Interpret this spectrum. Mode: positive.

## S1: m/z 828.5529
184.073:15[C5H15NO4P+] 599.503:4[C39H67O4+] 681.495:1 778.539:11[C44H77NO8P+ (C4H2 lost)] 784.511:4 822.506:11 825.913:1 828.552:100[C48H79NO8P+ (precursor)]
Best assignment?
phosphatidylcholine; PC 40:9; C48H78NO8P; [M+H]+. tR 5.3 min.

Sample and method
Species: Mus musculus
Material: retinal tissue
Time: 1 year old
Genotype: wild type
Study: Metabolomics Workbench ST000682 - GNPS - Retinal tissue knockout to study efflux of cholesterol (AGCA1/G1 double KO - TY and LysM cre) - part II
Keywords: Metabolomics Workbench, ST000682, MS analysis
